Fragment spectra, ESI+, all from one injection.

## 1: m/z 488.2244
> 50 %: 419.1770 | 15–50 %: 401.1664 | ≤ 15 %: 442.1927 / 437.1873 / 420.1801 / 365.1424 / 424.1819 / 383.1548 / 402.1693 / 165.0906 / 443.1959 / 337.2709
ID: Unknown. It comes off at 5.7 min.

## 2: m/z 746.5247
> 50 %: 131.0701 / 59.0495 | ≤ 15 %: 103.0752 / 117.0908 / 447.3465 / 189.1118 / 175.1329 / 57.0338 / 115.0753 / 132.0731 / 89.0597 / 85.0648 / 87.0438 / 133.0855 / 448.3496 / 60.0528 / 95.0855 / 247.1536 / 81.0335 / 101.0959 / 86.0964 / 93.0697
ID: Likely formula C36H72O14 ([M+NH4]+, ion C36H76NO14+). Class: Organooxygen compounds. It comes off at 5.7 min.
Annotated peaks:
  189.1118: C9H17O4+
  131.0701: C6H11O3+
  117.0908: C6H13O2+
  103.0752: C5H11O2+
  59.0495: C3H7O+
Possible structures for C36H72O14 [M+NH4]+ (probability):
  CC(O)COC(C)COC(C)COC(C)COC(C)COC(C)COC(C)COC(C)COC(C)COC(C)COC(C)COCCC(=O)O, p=16%
  something else, p=84%

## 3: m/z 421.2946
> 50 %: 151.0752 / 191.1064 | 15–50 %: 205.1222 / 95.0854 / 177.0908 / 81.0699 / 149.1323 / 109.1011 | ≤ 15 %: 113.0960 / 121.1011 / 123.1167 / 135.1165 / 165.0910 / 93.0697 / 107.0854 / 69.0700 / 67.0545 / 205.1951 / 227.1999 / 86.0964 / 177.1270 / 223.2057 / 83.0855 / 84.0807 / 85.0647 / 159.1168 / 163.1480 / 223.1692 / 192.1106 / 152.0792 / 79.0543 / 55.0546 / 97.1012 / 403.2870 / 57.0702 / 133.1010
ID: Composition C25H41O5+; not identified further. It comes off at 5.8 min.
Annotated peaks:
  227.1999: C14H27O2+
  223.2057: C15H27O+
  223.1692: C14H23O2+
  205.1951: C15H25+
  205.1222: C13H17O2+
  191.1064: C12H15O2+
  177.1270: C12H17O+
  177.0908: C11H13O2+
  165.0910: C10H13O2+
  163.1480: C12H19+
  159.1168: C12H15+
  151.0752: C9H11O2+
  149.1323: C11H17+
  135.1165: C10H15+
  123.1167: C9H15+
  121.1011: C9H13+
  113.0960: C7H13O+
  109.1011: C8H13+
  107.0854: C8H11+
  95.0854: C7H11+
  93.0697: C7H9+
  85.0647: C5H9O+
  83.0855: C6H11+
  81.0699: C6H9+
  79.0543: C6H7+
  69.0700: C5H9+
  67.0545: C5H7+

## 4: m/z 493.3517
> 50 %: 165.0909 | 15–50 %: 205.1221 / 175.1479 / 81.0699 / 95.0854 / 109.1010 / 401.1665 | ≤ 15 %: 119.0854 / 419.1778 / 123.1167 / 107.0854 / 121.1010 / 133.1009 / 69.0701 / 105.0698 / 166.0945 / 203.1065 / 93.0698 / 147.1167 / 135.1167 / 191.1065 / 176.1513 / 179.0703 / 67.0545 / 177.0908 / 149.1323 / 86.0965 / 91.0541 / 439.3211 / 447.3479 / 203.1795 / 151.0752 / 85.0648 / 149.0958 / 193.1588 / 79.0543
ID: Likely formula C29H48O6 ([M+H]+, ion C29H49O6+). Class: Prenol lipids. It comes off at 5.8 min.
Annotated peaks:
  447.3479: C28H47O4+ loss of CH2O2
  439.3211: C29H43O3+ loss of 3 H2O
  205.1221: C13H17O2+
  203.1795: C15H23+
  203.1065: C13H15O2+
  193.1588: C13H21O+
  191.1065: C12H15O2+
  179.0703: C10H11O3+
  177.0908: C11H13O2+
  175.1479: C13H19+
  165.0909: C10H13O2+
  151.0752: C9H11O2+
  149.1323: C11H17+
  149.0958: C10H13O+
  147.1167: C11H15+
  135.1167: C10H15+
  133.1009: C10H13+
  123.1167: C9H15+
  121.1010: C9H13+
  119.0854: C9H11+
  109.1010: C8H13+
  107.0854: C8H11+
  105.0698: C8H9+
  95.0854: C7H11+
  93.0698: C7H9+
  91.0541: C7H7+
  85.0648: C5H9O+
  81.0699: C6H9+
  79.0543: C6H7+
  69.0701: C5H9+
  67.0545: C5H7+

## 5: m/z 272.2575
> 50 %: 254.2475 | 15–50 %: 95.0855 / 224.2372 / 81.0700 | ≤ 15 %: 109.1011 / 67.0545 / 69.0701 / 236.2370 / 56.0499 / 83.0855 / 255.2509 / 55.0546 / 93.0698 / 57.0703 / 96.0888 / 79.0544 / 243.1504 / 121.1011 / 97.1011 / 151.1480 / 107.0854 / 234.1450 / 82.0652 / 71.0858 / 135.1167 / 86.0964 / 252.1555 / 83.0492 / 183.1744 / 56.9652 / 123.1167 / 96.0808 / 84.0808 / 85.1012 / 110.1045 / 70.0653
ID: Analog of SPB 17:1;O2; mass difference -14.0157, -CH2. Ion C16H34NO2+, neutral C16H33NO2. Reads as one CH2 fewer (demethylated form or lower homolog). The formula is firmer than the structure. It comes off at 5.8 min.
Annotated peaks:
  254.2475: C16H32NO+ loss of H2O
  236.2370: C16H30N+ loss of 2 H2O
  224.2372: C15H30N+ loss of CH4O2
  135.1167: C10H15+
  123.1167: C9H15+
  121.1011: C9H13+
  109.1011: C8H13+
  107.0854: C8H11+
  97.1011: C7H13+
  96.0808: C6H10N+
  95.0855: C7H11+
  93.0698: C7H9+
  85.1012: C6H13+
  84.0808: C5H10N+
  83.0855: C6H11+
  83.0492: C5H7O+
  82.0652: C5H8N+
  81.0700: C6H9+
  79.0544: C6H7+
  71.0858: C5H11+
  70.0653: C4H8N+
  69.0701: C5H9+
  67.0545: C5H7+
  57.0703: C4H9+
  56.0499: C3H6N+
  55.0546: C4H7+

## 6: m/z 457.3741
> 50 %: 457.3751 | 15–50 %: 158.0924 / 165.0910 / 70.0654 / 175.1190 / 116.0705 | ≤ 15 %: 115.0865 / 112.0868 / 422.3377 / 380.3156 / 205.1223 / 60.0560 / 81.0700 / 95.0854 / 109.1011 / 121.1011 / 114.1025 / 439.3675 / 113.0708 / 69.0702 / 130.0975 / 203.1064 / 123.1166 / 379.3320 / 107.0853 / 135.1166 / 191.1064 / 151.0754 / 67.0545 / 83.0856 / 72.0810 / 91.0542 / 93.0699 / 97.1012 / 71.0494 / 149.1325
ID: Likely formula C24H48N4O4 ([M+H]+, ion C24H49N4O4+). Class: Carboxylic acids and derivatives. It comes off at 5.8 min.
Annotated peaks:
  457.3751: C24H49N4O4+ precursor
  422.3377: C24H44N3O3+ loss of H2O + NH3
  380.3156: C23H42NO3+ loss of CH7N3O
  379.3320: C23H43N2O2+ loss of CH6N2O2
  205.1223: C13H17O2+
  203.1064: C13H15O2+
  191.1064: C12H15O2+
  175.1190: C6H15N4O2+
  165.0910: C10H13O2+
  158.0924: C6H12N3O2+
  151.0754: C9H11O2+
  149.1325: C11H17+
  135.1166: C10H15+
  130.0975: C5H12N3O+
  123.1166: C9H15+
  121.1011: C9H13+
  116.0705: C5H10NO2+
  115.0865: C5H11N2O+
  114.1025: C5H12N3+
  113.0708: C5H9N2O+
  112.0868: C5H10N3+
  109.1011: C8H13+
  107.0853: C8H11+
  97.1012: C7H13+
  95.0854: C7H11+
  93.0699: C7H9+
  91.0542: C7H7+
  83.0856: C6H11+
  81.0700: C6H9+
  72.0810: C4H10N+
  71.0494: C4H7O+
  70.0654: C4H8N+
  69.0702: C5H9+
  67.0545: C5H7+
Possible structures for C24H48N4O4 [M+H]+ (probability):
  CCCCCCCCCCCCCCCC(O)CC(=O)NC(CCCNC(=N)N)C(=O)O (in silico), p=8%
  CCCCCCC(O)CCCCCCCCCCC(=O)NC(CCCNC(=N)N)C(=O)O (in silico), p=7%
  something else, p=85%

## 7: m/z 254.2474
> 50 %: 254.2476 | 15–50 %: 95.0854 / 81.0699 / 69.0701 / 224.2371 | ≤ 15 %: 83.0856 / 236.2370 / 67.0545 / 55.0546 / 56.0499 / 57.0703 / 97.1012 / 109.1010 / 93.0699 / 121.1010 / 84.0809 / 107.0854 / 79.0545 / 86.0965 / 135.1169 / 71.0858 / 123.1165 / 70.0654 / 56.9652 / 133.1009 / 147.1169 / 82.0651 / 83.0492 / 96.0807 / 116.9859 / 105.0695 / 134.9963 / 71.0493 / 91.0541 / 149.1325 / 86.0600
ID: Composition C16H32NO+; not identified further. Possibly an in-source product of scan 5. It comes off at 5.8 min.
Annotated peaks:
  254.2476: C16H32NO+ precursor
  236.2370: C16H30N+ loss of H2O
  224.2371: C15H30N+ loss of CH2O
  135.1169: C10H15+
  133.1009: C10H13+
  123.1165: C9H15+
  121.1010: C9H13+
  109.1010: C8H13+
  107.0854: C8H11+
  105.0695: C8H9+
  97.1012: C7H13+
  96.0807: C6H10N+
  95.0854: C7H11+
  93.0699: C7H9+
  91.0541: C7H7+
  86.0965: C5H12N+
  86.0600: C4H8NO+
  84.0809: C5H10N+
  83.0856: C6H11+
  83.0492: C5H7O+
  82.0651: C5H8N+
  81.0699: C6H9+
  79.0545: C6H7+
  71.0858: C5H11+
  71.0493: C4H7O+
  70.0654: C4H8N+
  69.0701: C5H9+
  67.0545: C5H7+
  57.0703: C4H9+
  56.0499: C3H6N+
  55.0546: C4H7+

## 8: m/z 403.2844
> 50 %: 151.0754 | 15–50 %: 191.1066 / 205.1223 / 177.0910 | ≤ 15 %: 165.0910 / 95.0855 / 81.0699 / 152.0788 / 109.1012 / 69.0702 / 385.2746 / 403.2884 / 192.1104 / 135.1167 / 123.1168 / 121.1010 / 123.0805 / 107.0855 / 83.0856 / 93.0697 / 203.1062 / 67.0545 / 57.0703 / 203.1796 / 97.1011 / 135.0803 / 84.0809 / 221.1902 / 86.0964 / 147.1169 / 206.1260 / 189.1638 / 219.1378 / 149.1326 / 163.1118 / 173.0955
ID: Composition C25H39O4+; not identified further. Class: Prenol lipids. It comes off at 5.8 min.
Annotated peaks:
  403.2884: C25H39O4+ precursor
  205.1223: C13H17O2+
  191.1066: C12H15O2+
  177.0910: C11H13O2+
  165.0910: C10H13O2+
  151.0754: C9H11O2+
  95.0855: C7H11+
  81.0699: C6H9+

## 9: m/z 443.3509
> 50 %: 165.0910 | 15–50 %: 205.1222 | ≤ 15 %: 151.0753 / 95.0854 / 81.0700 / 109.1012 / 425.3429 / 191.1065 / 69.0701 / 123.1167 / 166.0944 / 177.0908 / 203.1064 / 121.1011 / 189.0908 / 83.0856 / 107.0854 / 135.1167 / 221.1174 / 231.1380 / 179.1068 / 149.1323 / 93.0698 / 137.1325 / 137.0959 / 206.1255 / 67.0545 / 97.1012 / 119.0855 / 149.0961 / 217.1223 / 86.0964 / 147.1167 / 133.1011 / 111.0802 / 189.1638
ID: Composition C29H47O3+; not identified further. Class: Prenol lipids. It comes off at 5.9 min.
Annotated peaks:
  425.3429: C29H45O2+ loss of H2O
  205.1222: C13H17O2+
  191.1065: C12H15O2+
  165.0910: C10H13O2+
  151.0753: C9H11O2+
  123.1167: C9H15+
  109.1012: C8H13+
  95.0854: C7H11+
  81.0700: C6H9+
  69.0701: C5H9+

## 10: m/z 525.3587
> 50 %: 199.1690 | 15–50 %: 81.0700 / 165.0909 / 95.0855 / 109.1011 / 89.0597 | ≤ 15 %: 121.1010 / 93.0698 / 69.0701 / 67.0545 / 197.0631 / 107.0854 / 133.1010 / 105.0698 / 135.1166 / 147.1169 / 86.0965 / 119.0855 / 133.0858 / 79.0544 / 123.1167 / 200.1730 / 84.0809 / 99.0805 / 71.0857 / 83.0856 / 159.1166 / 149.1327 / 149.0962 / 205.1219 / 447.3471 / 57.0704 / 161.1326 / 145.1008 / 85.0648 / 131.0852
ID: Likely formula C26H52O10 ([M+H]+, ion C26H53O10+). It comes off at 5.9 min.
Annotated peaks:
  205.1219: C13H17O2+
  199.1690: C12H23O2+
  165.0909: C10H13O2+
  161.1326: C12H17+
  159.1166: C12H15+
  149.1327: C11H17+
  149.0962: C10H13O+
  147.1169: C11H15+
  145.1008: C11H13+
  135.1166: C10H15+
  133.1010: C10H13+
  133.0858: C6H13O3+
  131.0852: C10H11+
  123.1167: C9H15+
  121.1010: C9H13+
  119.0855: C9H11+
  109.1011: C8H13+
  107.0854: C8H11+
  105.0698: C8H9+
  99.0805: C6H11O+
  95.0855: C7H11+
  93.0698: C7H9+
  89.0597: C4H9O2+
  85.0648: C5H9O+
  83.0856: C6H11+
  81.0700: C6H9+
  79.0544: C6H7+
  71.0857: C5H11+
  69.0701: C5H9+
  67.0545: C5H7+
  57.0704: C4H9+
Possible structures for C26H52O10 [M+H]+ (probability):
  CCCCCCCCCC(=O)OCCOCCOCCOCCOCCOCCOCCOCCO, p=40%
  something else, p=60%

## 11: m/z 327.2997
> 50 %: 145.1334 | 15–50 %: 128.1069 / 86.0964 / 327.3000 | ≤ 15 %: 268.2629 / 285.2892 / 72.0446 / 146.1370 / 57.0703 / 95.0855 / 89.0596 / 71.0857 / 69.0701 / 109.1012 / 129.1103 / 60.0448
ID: Likely formula C19H38N2O2 ([M+H]+, ion C19H39N2O2+). Class: Carboximidic acids and derivatives. It comes off at 5.9 min.
Annotated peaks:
  327.3000: C19H39N2O2+ precursor
  285.2892: C17H37N2O+ loss of C2H2O
  268.2629: C17H34NO+ loss of C2H5NO
  145.1334: C7H17N2O+
  128.1069: C7H14NO+
  86.0964: C5H12N+
  72.0446: C3H6NO+
Possible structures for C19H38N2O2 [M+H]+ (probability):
  CCCCCCCCCCCC(=O)NCCCCCNC(C)=O (in silico), p=21%
  something else, p=79%

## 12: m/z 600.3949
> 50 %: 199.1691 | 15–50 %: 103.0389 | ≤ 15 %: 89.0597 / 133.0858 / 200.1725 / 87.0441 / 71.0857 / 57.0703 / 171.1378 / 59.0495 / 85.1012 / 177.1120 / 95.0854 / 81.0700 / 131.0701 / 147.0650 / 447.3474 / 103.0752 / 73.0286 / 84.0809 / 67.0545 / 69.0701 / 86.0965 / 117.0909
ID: Likely formula C28H54O12 ([M+NH4]+, ion C28H58NO12+). It comes off at 5.9 min.
Annotated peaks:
  199.1691: C12H23O2+
  133.0858: C6H13O3+
  103.0389: C4H7O3+
  89.0597: C4H9O2+
  87.0441: C4H7O2+
Possible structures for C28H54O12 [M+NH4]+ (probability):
  CCCCCCCCCC(=O)OCCOCCOCCOCCOCCOCCOCCOCCOCC(=O)O, p=26%
  CCCCCCCCCC(=O)OCCOC(=O)COCCOCCOCCOCCOCCOCCOCCO (in silico), p=5%
  something else, p=69%

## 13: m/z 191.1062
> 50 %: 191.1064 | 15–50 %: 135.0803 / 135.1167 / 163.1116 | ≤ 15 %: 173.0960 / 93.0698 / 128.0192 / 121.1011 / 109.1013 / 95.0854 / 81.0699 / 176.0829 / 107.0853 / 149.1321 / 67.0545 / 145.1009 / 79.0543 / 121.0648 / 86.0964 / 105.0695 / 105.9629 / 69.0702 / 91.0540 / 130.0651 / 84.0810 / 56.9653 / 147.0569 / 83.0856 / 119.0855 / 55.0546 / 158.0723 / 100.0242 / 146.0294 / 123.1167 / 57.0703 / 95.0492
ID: The ion is best explained as C12H15O2+. It comes off at 6.0 min.
Annotated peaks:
  191.1064: C12H15O2+ precursor
  176.0829: C11H12O2+•
  173.0960: C12H13O+ loss of H2O
  163.1116: C11H15O+ loss of CO
  145.1009: C11H13+ loss of CH2O2
  135.1167: C10H15+ loss of C2O2
  135.0803: C9H11O+ loss of C3H4O
  121.1011: C9H13+ loss of C3H2O2
  121.0648: C8H9O+ loss of C4H6O
  119.0855: C9H11+ loss of C3H4O2
  109.1013: C8H13+ loss of C4H2O2
  107.0853: C8H11+ loss of C4H4O2
  105.0695: C8H9+ loss of C4H6O2
  95.0854: C7H11+ loss of C5H4O2
  95.0492: C6H7O+ loss of C6H8O
  93.0698: C7H9+ loss of C5H6O2
  91.0540: C7H7+
  83.0856: C6H11+
  81.0699: C6H9+
  79.0543: C6H7+
  69.0702: C5H9+
  67.0545: C5H7+
  57.0703: C4H9+
  55.0546: C4H7+

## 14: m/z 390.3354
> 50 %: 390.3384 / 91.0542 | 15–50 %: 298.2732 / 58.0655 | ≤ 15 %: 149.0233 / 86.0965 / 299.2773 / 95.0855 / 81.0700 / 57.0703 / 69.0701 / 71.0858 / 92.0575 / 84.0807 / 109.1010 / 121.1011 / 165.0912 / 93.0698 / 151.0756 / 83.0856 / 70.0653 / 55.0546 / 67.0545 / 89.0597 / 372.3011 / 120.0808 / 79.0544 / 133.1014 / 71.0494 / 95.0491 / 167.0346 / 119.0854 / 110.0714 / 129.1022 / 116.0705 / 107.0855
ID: Likely formula C25H44NO2 ([M]+, ion C25H44NO2+). Class: Benzene and substituted derivatives. It comes off at 6.0 min.
Annotated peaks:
  390.3384: C25H44NO2+ precursor
  298.2732: C18H36NO2+ loss of C7H8
  95.0855: C7H11+
  91.0542: C7H7+
  86.0965: C5H12N+
  81.0700: C6H9+
  58.0655: C3H8N+
Possible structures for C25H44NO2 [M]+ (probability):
  C[N+](C)(CCCCCCCCCCCCCCCC(=O)O)Cc1ccccc1 (in silico), p=20%
  COC(=O)CCCCCCCCCCCCCC[N+](C)(C)Cc1ccccc1 (in silico), p=3%
  something else, p=77%

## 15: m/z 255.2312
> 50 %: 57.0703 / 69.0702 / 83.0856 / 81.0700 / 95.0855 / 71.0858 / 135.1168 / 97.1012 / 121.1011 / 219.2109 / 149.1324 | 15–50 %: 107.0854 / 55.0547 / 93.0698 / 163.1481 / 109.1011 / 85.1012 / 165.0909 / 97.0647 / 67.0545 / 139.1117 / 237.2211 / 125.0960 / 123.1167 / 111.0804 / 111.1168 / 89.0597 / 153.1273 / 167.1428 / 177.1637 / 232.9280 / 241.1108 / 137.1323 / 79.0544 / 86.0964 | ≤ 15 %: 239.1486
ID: [M+H-H2O]+, C16H32O3, O=C(O)CCCCCCCCCCCCCCCO, 16-hydroxypalmitic acid [level 2] Shorthand FA 16:0;O. Chain, branch and double-bond positions are not determined. Class: Fatty Acyls. It comes off at 6.0 min.
Annotated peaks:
  237.2211: C16H29O+ loss of H2O
  219.2109: C16H27+ loss of 2 H2O
  177.1637: C13H21+ loss of C3H10O2
  167.1428: C11H19O+ loss of C5H12O
  153.1273: C10H17O+
  139.1117: C9H15O+
  137.1323: C10H17+
  135.1168: C10H15+
  125.0960: C8H13O+
  123.1167: C9H15+
  121.1011: C9H13+
  111.1168: C8H15+
  111.0804: C7H11O+
  109.1011: C8H13+
  107.0854: C8H11+
  97.1012: C7H13+
  97.0647: C6H9O+
  95.0855: C7H11+
  93.0698: C7H9+
  85.1012: C6H13+
  83.0856: C6H11+
  81.0700: C6H9+
  79.0544: C6H7+
  71.0858: C5H11+
  69.0702: C5H9+
  67.0545: C5H7+
  57.0703: C4H9+
  55.0547: C4H7+

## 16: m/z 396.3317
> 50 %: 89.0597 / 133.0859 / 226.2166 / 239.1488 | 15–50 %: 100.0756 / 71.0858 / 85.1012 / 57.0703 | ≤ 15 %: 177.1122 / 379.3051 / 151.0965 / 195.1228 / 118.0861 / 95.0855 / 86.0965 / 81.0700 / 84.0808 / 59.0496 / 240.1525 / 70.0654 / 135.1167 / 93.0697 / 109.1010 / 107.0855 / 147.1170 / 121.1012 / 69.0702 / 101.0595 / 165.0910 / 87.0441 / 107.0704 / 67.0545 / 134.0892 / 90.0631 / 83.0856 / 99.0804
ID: Composition C20H46NO6+; not identified further. Class: Organooxygen compounds. It comes off at 6.1 min.
Annotated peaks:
  379.3051: C20H43O6+ loss of NH3
  239.1488: C10H23O6+
  195.1228: C8H19O5+
  177.1122: C8H17O4+
  151.0965: C6H15O4+
  133.0859: C6H13O3+
  95.0855: C7H11+
  89.0597: C4H9O2+
  85.1012: C6H13+
  81.0700: C6H9+
  71.0858: C5H11+
  57.0703: C4H9+

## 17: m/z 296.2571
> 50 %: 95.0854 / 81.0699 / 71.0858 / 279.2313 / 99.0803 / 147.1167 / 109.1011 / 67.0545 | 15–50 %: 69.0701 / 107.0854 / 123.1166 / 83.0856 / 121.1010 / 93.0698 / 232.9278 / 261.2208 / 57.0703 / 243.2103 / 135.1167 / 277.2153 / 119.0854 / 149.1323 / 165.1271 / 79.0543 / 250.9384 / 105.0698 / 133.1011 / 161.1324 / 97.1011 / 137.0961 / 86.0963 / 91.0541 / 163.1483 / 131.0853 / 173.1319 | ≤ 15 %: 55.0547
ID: Composition C18H34NO2+; not identified further. It comes off at 6.1 min.
Annotated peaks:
  279.2313: C18H31O2+ loss of NH3
  261.2208: C18H29O+ loss of H2O + NH3
  243.2103: C18H27+ loss of 2 H2O + NH3
  165.1271: C11H17O+
  163.1483: C12H19+
  161.1324: C12H17+
  149.1323: C11H17+
  147.1167: C11H15+
  137.0961: C9H13O+
  135.1167: C10H15+
  133.1011: C10H13+
  131.0853: C10H11+
  123.1166: C9H15+
  121.1010: C9H13+
  119.0854: C9H11+
  109.1011: C8H13+
  107.0854: C8H11+
  105.0698: C8H9+
  99.0803: C6H11O+
  97.1011: C7H13+
  95.0854: C7H11+
  93.0698: C7H9+
  91.0541: C7H7+
  83.0856: C6H11+
  81.0699: C6H9+
  79.0543: C6H7+
  71.0858: C5H11+
  69.0701: C5H9+
  67.0545: C5H7+
  57.0703: C4H9+
  55.0547: C4H7+

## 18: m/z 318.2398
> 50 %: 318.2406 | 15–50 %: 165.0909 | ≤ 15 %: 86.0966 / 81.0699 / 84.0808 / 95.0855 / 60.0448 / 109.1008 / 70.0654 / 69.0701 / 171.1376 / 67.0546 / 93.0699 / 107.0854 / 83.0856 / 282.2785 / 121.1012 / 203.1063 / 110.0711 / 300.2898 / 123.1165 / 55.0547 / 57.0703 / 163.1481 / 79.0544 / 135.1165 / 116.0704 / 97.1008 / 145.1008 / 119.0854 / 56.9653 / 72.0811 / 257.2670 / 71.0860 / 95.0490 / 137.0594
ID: Composition C18H33NNaO2+; not identified further. This ion alone may not settle the call. It comes off at 6.1 min.
Annotated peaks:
  318.2406: C18H33NNaO2+ precursor
  171.1376: C10H19O2+
  165.0909: C10H13O2+
  163.1481: C12H19+
  145.1008: C11H13+
  137.0594: C8H9O2+
  135.1165: C10H15+
  123.1165: C9H15+
  121.1012: C9H13+
  119.0854: C9H11+
  116.0704: C5H10NO2+
  109.1008: C8H13+
  107.0854: C8H11+
  97.1008: C7H13+
  95.0855: C7H11+
  95.0490: C6H7O+
  93.0699: C7H9+
  86.0966: C5H12N+
  84.0808: C5H10N+
  83.0856: C6H11+
  81.0699: C6H9+
  79.0544: C6H7+
  72.0811: C4H10N+
  71.0860: C5H11+
  70.0654: C4H8N+
  69.0701: C5H9+
  67.0546: C5H7+
  60.0448: C2H6NO+
  57.0703: C4H9+
  55.0547: C4H7+

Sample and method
Sample origin: Homo sapiens
MS platform: Q Exactive
Study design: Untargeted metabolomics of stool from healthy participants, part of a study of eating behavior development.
Extract: ethanol-water (9:1)
Clinical group: healthy
Method: C18 RP-UHPLC, Q Exactive, positive mode
Material: stool
Data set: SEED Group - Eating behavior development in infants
